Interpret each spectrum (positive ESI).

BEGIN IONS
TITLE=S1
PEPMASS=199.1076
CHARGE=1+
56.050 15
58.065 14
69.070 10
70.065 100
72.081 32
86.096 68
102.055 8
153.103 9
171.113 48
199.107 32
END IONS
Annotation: Level 3: related to the [M+H]+ ion of Pro-ile, CCC(C)C(NC(=O)C1CCCN1)C(=O)O, with -C2H6 (-30.0470 Da). 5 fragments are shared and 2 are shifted. Ion C9H15N2O3+, neutral C9H14N2O3. The link is tentative. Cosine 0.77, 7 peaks. RT 8.2 min. Energy setting: 50.
Peak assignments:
m/z 56.050 C3H6N+
m/z 69.070 C5H9+
m/z 70.065 C4H8N+
m/z 72.081 C4H10N+
m/z 86.096 C5H12N+
m/z 102.055 C4H8NO2+ (C5H7NO lost)
m/z 153.103 C8H13N2O+ (CH2O2 lost)
m/z 199.107 precursor

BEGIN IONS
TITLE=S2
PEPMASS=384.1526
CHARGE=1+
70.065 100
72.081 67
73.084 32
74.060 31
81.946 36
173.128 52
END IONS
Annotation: C15H27KN3O6+; most likely C15H27N3O6 as [M+K]+. No structure assigned. This ion alone may not settle the call. (p = 0.91). RT 7.5 min. Energy setting: 50.
Peak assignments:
m/z 70.065 C4H8N+
m/z 72.081 C4H10N+
m/z 74.060 C3H8NO+
m/z 173.128 C8H17N2O2+

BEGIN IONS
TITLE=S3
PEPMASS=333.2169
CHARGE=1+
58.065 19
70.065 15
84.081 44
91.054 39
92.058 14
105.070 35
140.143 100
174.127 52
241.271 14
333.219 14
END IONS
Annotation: C19H29N2O3+; most likely C19H28N2O3 as [M+H]+. No structure assigned. Class: Carboxylic acids and derivatives. (p = 0.78). RT 8.2 min. Energy setting: 50.
Peak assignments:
m/z 58.065 C3H8N+
m/z 70.065 C4H8N+
m/z 84.081 C5H10N+
m/z 91.054 C7H7+
m/z 105.070 C8H9+
m/z 140.143 C9H18N+
m/z 174.127 C12H16N+
m/z 333.219 precursor
Chance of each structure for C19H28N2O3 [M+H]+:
CCCCCN1CCCC1C(=O)NC(Cc1ccccc1)C(=O)O 10%
something else 90%

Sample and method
Organism or sample type: Escherichia coli
MS platform: Thermo Orbitrap Exploris 240
This injection: material: culture supernatant; dose: 4x MIC; time: 0 h; strain: clinical isolate
Study: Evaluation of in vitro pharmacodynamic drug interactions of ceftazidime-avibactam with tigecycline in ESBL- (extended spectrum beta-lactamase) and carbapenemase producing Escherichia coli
